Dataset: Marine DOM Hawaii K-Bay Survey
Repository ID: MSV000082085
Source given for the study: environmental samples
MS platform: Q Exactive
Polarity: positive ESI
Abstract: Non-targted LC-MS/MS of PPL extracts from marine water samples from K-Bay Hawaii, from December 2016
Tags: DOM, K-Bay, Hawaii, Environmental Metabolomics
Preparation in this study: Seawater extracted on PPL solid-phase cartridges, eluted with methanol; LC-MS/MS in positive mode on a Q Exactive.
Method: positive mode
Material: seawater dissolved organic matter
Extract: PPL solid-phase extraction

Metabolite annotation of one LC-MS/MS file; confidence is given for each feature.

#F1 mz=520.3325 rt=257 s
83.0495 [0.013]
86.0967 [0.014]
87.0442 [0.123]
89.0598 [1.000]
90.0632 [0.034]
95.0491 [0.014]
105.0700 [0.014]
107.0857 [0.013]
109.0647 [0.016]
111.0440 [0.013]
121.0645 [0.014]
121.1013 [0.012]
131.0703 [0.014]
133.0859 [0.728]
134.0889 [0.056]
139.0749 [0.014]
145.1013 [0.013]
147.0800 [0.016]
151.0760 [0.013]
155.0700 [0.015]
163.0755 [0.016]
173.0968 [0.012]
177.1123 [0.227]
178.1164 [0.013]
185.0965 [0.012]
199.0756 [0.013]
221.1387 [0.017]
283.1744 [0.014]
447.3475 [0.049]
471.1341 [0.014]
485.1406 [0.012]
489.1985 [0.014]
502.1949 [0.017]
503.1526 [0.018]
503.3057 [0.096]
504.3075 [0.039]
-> [M+NH4]+, C22H46O12, OCCOCCOCCOCCOCCOCCOCCOCCOCCOCCOCCO, undecaethylene glycol [level 2].
Annotated peaks: m/z 87.0442 C4H7O2+; m/z 89.0598 C4H9O2+ from *CCOCCO; m/z 131.0703 C6H11O3+; m/z 133.0859 C6H13O3+ from *CCOCCOCCO; m/z 177.1123 C8H17O4+ from *CCOCCOCCOCCO; m/z 221.1387 C10H21O5+ from *CCOCCOCCOCCOCCO; m/z 503.3057 C22H47O12+ (loss of NH3)

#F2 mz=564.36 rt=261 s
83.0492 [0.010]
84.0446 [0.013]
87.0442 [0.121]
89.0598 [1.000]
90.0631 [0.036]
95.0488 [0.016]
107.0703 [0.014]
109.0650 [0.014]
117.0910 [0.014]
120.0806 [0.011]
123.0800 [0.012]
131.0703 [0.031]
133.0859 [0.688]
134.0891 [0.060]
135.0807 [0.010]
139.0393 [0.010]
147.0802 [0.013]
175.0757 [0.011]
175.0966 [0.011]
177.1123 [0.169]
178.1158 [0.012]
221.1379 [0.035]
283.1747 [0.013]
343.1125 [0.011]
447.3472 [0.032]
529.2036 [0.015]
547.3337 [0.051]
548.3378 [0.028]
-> C24H50O13, seen as [M+NH4]+. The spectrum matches dodecaethylene glycol, OCCOCCOCCOCCOCCOCCOCCOCCOCCOCCOCCOCCO (MSI level 2).
Annotated peaks: m/z 87.0442 C4H7O2+; m/z 89.0598 C4H9O2+ from *CCOCCO; m/z 117.0910 C6H13O2+; m/z 131.0703 C6H11O3+; m/z 133.0859 C6H13O3+ from *CCOCCOCCO; m/z 175.0966 C8H15O4+; m/z 177.1123 C8H17O4+ from *CCOCCOCCOCCO; m/z 221.1379 C10H21O5+ from *CCOCCOCCOCCOCCO; m/z 547.3337 C24H51O13+ (loss of NH3)

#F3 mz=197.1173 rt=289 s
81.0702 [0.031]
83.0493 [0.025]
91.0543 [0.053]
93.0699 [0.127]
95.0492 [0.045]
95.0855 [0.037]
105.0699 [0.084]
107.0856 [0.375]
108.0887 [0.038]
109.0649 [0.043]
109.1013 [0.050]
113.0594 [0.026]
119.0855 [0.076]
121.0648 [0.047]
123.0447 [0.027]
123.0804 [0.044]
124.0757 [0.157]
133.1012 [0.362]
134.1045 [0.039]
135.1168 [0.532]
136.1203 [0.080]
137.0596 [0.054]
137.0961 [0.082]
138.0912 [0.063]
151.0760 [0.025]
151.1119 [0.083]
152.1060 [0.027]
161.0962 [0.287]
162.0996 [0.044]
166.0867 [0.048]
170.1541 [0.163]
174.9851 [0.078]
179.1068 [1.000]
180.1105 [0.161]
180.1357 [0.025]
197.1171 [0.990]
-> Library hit: Loliolide; C11H16O3; [M+H]+; CC1(C)CC(O)CC2(C)OC(=O)C=C12.
Annotated peaks: m/z 81.0702 C6H9+; m/z 83.0493 C5H7O+; m/z 91.0543 C7H7+; m/z 93.0699 C7H9+; m/z 95.0492 C6H7O+; m/z 95.0855 C7H11+; m/z 105.0699 C8H9+ (loss of C3H8O3); m/z 107.0856 C8H11+ (loss of C3H6O3); m/z 109.0649 C7H9O+ (loss of C4H8O2); m/z 109.1013 C8H13+ (loss of C3H4O3); m/z 113.0594 C6H9O2+ (loss of C5H8O); m/z 119.0855 C9H11+ (loss of C2H6O3); m/z 121.0648 C8H9O+ (loss of C3H8O2); m/z 123.0447 C7H7O2+ (loss of C4H10O); m/z 123.0804 C8H11O+ (loss of C3H6O2); m/z 133.1012 C10H13+ (loss of CH2O2 + H2O); m/z 135.1168 C10H15+ (loss of CH2O3); m/z 137.0596 C8H9O2+ (loss of C3H8O); m/z 137.0961 C9H13O+ (loss of C2H4O2); m/z 151.0760 C9H11O2+ (loss of C2H6O); m/z 151.1119 C10H15O+ (loss of CH2O2); m/z 161.0962 C11H13O+ (loss of 2 H2O); m/z 179.1068 C11H15O2+ (loss of H2O); m/z 197.1171 precursor

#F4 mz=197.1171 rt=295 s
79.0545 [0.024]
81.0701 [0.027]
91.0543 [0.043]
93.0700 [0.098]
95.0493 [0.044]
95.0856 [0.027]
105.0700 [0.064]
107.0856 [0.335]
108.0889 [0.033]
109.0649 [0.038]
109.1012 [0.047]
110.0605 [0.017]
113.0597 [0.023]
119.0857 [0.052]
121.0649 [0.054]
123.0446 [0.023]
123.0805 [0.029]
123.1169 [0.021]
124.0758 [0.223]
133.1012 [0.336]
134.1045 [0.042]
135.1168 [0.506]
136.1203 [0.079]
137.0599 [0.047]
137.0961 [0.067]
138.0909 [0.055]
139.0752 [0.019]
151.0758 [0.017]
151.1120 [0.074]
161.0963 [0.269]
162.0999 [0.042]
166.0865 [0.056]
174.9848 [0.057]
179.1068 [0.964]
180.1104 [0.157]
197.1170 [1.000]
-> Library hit: Loliolide; C11H16O3; [M+H]+; CC1(C)CC(O)CC2(C)OC(=O)C=C12.
Annotated peaks: m/z 79.0545 C6H7+; m/z 81.0701 C6H9+; m/z 91.0543 C7H7+; m/z 93.0700 C7H9+; m/z 95.0493 C6H7O+; m/z 95.0856 C7H11+; m/z 105.0700 C8H9+ (loss of C3H8O3); m/z 107.0856 C8H11+ (loss of C3H6O3); m/z 109.0649 C7H9O+ (loss of C4H8O2); m/z 109.1012 C8H13+ (loss of C3H4O3); m/z 113.0597 C6H9O2+ (loss of C5H8O); m/z 119.0857 C9H11+ (loss of C2H6O3); m/z 121.0649 C8H9O+ (loss of C3H8O2); m/z 123.0446 C7H7O2+ (loss of C4H10O); m/z 123.0805 C8H11O+ (loss of C3H6O2); m/z 123.1169 C9H15+ (loss of C2H2O3); m/z 133.1012 C10H13+ (loss of CH2O2 + H2O); m/z 135.1168 C10H15+ (loss of CH2O3); m/z 137.0599 C8H9O2+ (loss of C3H8O); m/z 137.0961 C9H13O+ (loss of C2H4O2); m/z 151.0758 C9H11O2+ (loss of C2H6O); m/z 151.1120 C10H15O+ (loss of CH2O2); m/z 161.0963 C11H13O+ (loss of 2 H2O); m/z 179.1068 C11H15O2+ (loss of H2O); m/z 197.1170 precursor

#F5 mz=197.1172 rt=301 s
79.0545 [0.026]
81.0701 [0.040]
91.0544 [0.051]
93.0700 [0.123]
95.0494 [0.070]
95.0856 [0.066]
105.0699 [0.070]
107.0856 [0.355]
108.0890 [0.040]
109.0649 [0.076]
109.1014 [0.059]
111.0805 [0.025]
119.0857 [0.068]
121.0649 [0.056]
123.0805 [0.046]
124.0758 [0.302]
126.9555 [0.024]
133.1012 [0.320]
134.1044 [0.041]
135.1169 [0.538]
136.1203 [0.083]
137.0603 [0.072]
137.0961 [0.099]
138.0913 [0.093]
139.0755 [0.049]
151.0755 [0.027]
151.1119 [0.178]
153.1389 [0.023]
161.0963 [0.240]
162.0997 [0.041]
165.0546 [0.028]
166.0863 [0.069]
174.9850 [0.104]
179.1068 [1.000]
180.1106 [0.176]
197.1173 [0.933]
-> C11H16O3, [M+H]+: Loliolide or an isomer (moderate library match). CC1(C)CC(O)CC2(C)OC(=O)C=C12.
Annotated peaks: m/z 79.0545 C6H7+; m/z 81.0701 C6H9+; m/z 91.0544 C7H7+; m/z 93.0700 C7H9+; m/z 95.0494 C6H7O+; m/z 95.0856 C7H11+; m/z 105.0699 C8H9+ (loss of C3H8O3); m/z 107.0856 C8H11+ (loss of C3H6O3); m/z 109.0649 C7H9O+ (loss of C4H8O2); m/z 109.1014 C8H13+ (loss of C3H4O3); m/z 119.0857 C9H11+ (loss of C2H6O3); m/z 121.0649 C8H9O+ (loss of C3H8O2); m/z 123.0805 C8H11O+ (loss of C3H6O2); m/z 133.1012 C10H13+ (loss of CH2O2 + H2O); m/z 135.1169 C10H15+ (loss of CH2O3); m/z 137.0603 C8H9O2+ (loss of C3H8O); m/z 137.0961 C9H13O+ (loss of C2H4O2); m/z 151.0755 C9H11O2+ (loss of C2H6O); m/z 151.1119 C10H15O+ (loss of CH2O2); m/z 161.0963 C11H13O+ (loss of 2 H2O); m/z 179.1068 C11H15O2+ (loss of H2O); m/z 197.1173 precursor

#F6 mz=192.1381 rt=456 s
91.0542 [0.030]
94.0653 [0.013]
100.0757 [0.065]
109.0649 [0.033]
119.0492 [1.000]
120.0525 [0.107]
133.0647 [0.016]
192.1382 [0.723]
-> [M+H]+ of DEET (C12H17NO); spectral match. CCN(CC)C(=O)c1cccc(C)c1.
Annotated peaks: m/z 91.0542 C7H7+ from *c1cccc(C)c1; m/z 100.0757 C5H10NO+ from *C(=O)N(CC)CC; m/z 109.0649 C7H9O+ (loss of C5H9N); m/z 119.0492 C8H7O+ from *C(=O)c1cccc(C)c1; m/z 192.1382 precursor

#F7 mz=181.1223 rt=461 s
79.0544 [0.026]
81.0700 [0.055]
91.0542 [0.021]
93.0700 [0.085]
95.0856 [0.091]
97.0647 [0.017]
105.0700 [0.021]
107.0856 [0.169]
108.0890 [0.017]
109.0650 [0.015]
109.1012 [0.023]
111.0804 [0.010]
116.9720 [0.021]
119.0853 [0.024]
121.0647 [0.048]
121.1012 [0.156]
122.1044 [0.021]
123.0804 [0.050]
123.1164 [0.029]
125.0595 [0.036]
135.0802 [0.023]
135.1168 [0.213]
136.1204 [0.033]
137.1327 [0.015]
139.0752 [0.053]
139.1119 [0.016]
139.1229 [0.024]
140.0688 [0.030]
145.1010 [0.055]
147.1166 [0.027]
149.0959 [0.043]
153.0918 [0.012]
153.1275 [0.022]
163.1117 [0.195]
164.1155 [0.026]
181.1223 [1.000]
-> [M+H]+ of C11H16O2. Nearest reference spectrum Dihydroactinidiolide, CC1(C)CCCC2(C)OC(=O)C=C12; the fit is partial, so an isomer is as likely.
Annotated peaks: m/z 79.0544 C6H7+; m/z 81.0700 C6H9+; m/z 91.0542 C7H7+ (loss of C4H10O2); m/z 93.0700 C7H9+ (loss of C4H8O2); m/z 95.0856 C7H11+ (loss of C4H6O2); m/z 97.0647 C6H9O+ (loss of C5H8O); m/z 105.0700 C8H9+ (loss of C3H8O2); m/z 107.0856 C8H11+ (loss of C3H6O2); m/z 109.1012 C8H13+ (loss of C3H4O2); m/z 119.0853 C9H11+ (loss of C2H6O2); m/z 121.0647 C8H9O+ (loss of C3H8O); m/z 121.1012 C9H13+ (loss of C2H4O2); m/z 123.0804 C8H11O+ (loss of C3H6O); m/z 125.0595 C7H9O2+ (loss of C4H8); m/z 135.1168 C10H15+ (loss of CH2O2); m/z 137.1327 C10H17+ (loss of CO2); m/z 139.0752 C8H11O2+ (loss of C3H6); m/z 145.1010 C11H13+ (loss of 2 H2O); m/z 153.1275 C10H17O+ (loss of CO); m/z 163.1117 C11H15O+ (loss of H2O); m/z 181.1223 precursor

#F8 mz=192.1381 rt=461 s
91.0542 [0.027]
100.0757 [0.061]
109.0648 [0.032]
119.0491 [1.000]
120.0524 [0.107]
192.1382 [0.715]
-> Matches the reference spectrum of DEET. Formula C12H17NO, ion [M+H]+, structure Cc1cccc(C(=O)N(CC)CC)c1.
Annotated peaks: m/z 91.0542 C7H7+ from *c1cccc(C)c1; m/z 100.0757 C5H10NO+ from *C(=O)N(CC)CC; m/z 109.0648 C7H9O+ (loss of C5H9N); m/z 119.0491 C8H7O+ from *C(=O)c1cccc(C)c1; m/z 192.1382 precursor

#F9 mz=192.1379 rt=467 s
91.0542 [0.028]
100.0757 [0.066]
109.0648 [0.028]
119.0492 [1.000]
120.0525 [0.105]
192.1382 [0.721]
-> Putatively DEET (C12H17NO, [M+H]+): CCN(CC)C(=O)c1cccc(C)c1.
Annotated peaks: m/z 91.0542 C7H7+ from *c1cccc(C)c1; m/z 100.0757 C5H10NO+ from *C(=O)N(CC)CC; m/z 109.0648 C7H9O+ (loss of C5H9N); m/z 119.0492 C8H7O+ from *C(=O)c1cccc(C)c1; m/z 192.1382 precursor

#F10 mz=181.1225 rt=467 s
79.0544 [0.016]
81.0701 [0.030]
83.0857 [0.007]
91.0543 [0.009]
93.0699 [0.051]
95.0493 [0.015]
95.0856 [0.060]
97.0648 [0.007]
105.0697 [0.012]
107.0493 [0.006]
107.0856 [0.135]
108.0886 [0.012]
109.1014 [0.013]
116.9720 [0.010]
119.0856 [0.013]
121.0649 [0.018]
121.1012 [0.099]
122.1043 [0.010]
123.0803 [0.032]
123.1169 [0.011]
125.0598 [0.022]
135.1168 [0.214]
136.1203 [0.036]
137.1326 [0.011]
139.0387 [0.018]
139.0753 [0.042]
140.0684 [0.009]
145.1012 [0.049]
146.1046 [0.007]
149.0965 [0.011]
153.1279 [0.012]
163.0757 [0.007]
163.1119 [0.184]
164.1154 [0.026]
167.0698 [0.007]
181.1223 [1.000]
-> [M+H]+ of Dihydroactinidiolide (C11H16O2); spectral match. CC1(C)CCCC2(C)OC(=O)C=C12.
Annotated peaks: m/z 79.0544 C6H7+; m/z 81.0701 C6H9+; m/z 83.0857 C6H11+ (loss of C5H6O2); m/z 91.0543 C7H7+ (loss of C4H10O2); m/z 93.0699 C7H9+ (loss of C4H8O2); m/z 95.0856 C7H11+ (loss of C4H6O2); m/z 97.0648 C6H9O+ (loss of C5H8O); m/z 105.0697 C8H9+ (loss of C3H8O2); m/z 107.0493 C7H7O+ (loss of C4H10O); m/z 107.0856 C8H11+ (loss of C3H6O2); m/z 109.1014 C8H13+ (loss of C3H4O2); m/z 119.0856 C9H11+ (loss of C2H6O2); m/z 121.0649 C8H9O+ (loss of C3H8O); m/z 121.1012 C9H13+ (loss of C2H4O2); m/z 123.0803 C8H11O+ (loss of C3H6O); m/z 125.0598 C7H9O2+ (loss of C4H8); m/z 135.1168 C10H15+ (loss of CH2O2); m/z 137.1326 C10H17+ (loss of CO2); m/z 139.0753 C8H11O2+ (loss of C3H6); m/z 145.1012 C11H13+ (loss of 2 H2O); m/z 153.1279 C10H17O+ (loss of CO); m/z 163.1119 C11H15O+ (loss of H2O); m/z 181.1223 precursor

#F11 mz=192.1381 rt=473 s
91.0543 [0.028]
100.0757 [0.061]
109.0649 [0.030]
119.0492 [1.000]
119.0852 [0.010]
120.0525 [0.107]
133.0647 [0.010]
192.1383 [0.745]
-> Putatively DEET (C12H17NO, [M+H]+): CCN(CC)C(=O)c1cccc(C)c1.
Annotated peaks: m/z 91.0543 C7H7+ from *c1cccc(C)c1; m/z 100.0757 C5H10NO+ from *C(=O)N(CC)CC; m/z 109.0649 C7H9O+ (loss of C5H9N); m/z 119.0492 C8H7O+ from *C(=O)c1cccc(C)c1; m/z 192.1383 precursor

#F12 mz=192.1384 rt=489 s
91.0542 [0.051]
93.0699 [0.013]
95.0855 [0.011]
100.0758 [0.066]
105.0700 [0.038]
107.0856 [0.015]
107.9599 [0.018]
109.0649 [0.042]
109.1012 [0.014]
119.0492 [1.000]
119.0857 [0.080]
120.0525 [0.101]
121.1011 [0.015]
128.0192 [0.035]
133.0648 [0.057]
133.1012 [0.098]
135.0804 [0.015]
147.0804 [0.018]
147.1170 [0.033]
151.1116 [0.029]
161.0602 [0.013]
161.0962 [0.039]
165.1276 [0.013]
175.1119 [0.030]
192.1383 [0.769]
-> Tentative: DEET (C12H17NO, [M+H]+), CCN(CC)C(=O)c1cccc(C)c1, or a close isomer.
Annotated peaks: m/z 91.0542 C7H7+; m/z 100.0758 C5H10NO+ (loss of C7H8); m/z 109.0649 C7H9O+ (loss of C5H9N); m/z 119.0492 C8H7O+ (loss of C4H11N); m/z 192.1383 precursor
